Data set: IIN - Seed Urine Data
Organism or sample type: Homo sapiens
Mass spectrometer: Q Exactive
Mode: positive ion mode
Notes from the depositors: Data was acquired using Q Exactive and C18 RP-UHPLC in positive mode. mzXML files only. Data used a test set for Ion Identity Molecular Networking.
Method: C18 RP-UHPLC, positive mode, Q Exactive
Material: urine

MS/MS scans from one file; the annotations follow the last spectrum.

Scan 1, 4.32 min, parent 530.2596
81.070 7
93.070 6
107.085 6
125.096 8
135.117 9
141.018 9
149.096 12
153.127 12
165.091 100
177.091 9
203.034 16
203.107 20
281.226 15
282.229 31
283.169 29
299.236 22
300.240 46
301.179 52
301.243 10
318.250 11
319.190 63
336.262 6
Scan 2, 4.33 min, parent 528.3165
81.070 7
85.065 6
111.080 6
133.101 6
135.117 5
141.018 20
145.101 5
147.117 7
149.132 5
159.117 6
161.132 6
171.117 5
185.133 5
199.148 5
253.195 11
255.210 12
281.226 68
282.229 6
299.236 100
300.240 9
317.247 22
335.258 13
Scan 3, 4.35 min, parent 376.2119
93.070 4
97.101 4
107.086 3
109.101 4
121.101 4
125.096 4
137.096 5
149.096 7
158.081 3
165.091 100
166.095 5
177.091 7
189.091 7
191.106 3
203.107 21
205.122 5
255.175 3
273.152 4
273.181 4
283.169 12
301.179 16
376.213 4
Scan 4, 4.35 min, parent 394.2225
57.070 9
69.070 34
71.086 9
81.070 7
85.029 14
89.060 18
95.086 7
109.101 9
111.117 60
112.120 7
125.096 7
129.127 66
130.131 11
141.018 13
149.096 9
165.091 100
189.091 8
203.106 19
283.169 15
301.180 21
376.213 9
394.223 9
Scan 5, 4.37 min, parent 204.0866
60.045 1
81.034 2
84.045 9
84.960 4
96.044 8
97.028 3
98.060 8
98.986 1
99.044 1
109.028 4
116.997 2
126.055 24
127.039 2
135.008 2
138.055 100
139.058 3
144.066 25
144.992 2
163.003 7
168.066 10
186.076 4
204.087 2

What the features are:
1 (530.2596): C25H40NO11+; most likely C25H36O11 as [M+NH4]+. No structure assigned.
Assigned peaks: 81.070 C6H9+; 93.070 C7H9+; 107.085 C8H11+; 125.096 C8H13O+; 135.117 C10H15+; 141.018 C6H5O4+; 149.096 C10H13O+; 153.127 C10H17O+; 165.091 C10H13O2+; 177.091 C11H13O2+; 203.034 C11H7O4+; 203.107 C13H15O2+; 281.226 C21H29+; 283.169 C19H23O2+; 299.236 C21H31O+; 301.179 C19H25O3+; 319.190 C19H27O4+
2 (528.3165): C27H46NO9+; most likely C27H42O9 as [M+NH4]+. No structure assigned. Likely class: Steroids and steroid derivatives.
Assigned peaks: 81.070 C6H9+; 85.065 C5H9O+; 111.080 C7H11O+; 133.101 C10H13+; 135.117 C10H15+; 141.018 C6H5O4+; 145.101 C11H13+; 147.117 C11H15+; 149.132 C11H17+; 159.117 C12H15+; 161.132 C12H17+; 171.117 C13H15+; 185.133 C14H17+; 199.148 C15H19+; 253.195 C19H25+; 255.210 C19H27+; 281.226 C21H29+; 299.236 C21H31O+; 317.247 C21H33O2+; 335.258 C21H35O3+
3 (376.2119): The ion is C21H30NO5+.
Assigned peaks: 93.070 C7H9+; 125.096 C8H13O+; 137.096 C9H13O+; 149.096 C10H13O+; 165.091 C10H13O2+; 177.091 C11H13O2+; 189.091 C12H13O2+; 203.107 C13H15O2+; 205.122 C13H17O2+; 283.169 C19H23O2+ (C2H7NO3 lost); 301.179 C19H25O3+ (C2H5NO2 lost); 376.213 C21H30NO5+ (precursor)
4 (394.2225): The ion is C21H32NO6+.
Assigned peaks: 57.070 C4H9+; 69.070 C5H9+; 71.086 C5H11+; 81.070 C6H9+; 85.029 C4H5O2+; 95.086 C7H11+; 109.101 C8H13+; 111.117 C8H15+; 125.096 C8H13O+; 129.127 C8H17O+; 141.018 C6H5O4+; 149.096 C10H13O+; 165.091 C10H13O2+; 189.091 C12H13O2+; 203.106 C13H15O2+; 283.169 C19H23O2+; 301.180 C19H25O3+ (C2H7NO3 lost); 376.213 C21H30NO5+ (H2O lost); 394.223 C21H32NO6+ (precursor)
5 (204.0866): The ion is C8H14NO5+.
Assigned peaks: 84.045 C4H6NO+; 96.044 C5H6NO+; 98.060 C5H8NO+; 126.055 C6H8NO2+ (C2H6O3 lost); 138.055 C7H8NO2+ (CH6O3 lost); 144.066 C6H10NO3+ (C2H4O2 lost); 168.066 C8H10NO3+ (2 H2O lost); 186.076 C8H12NO4+ (H2O lost); 204.087 C8H14NO5+ (precursor)
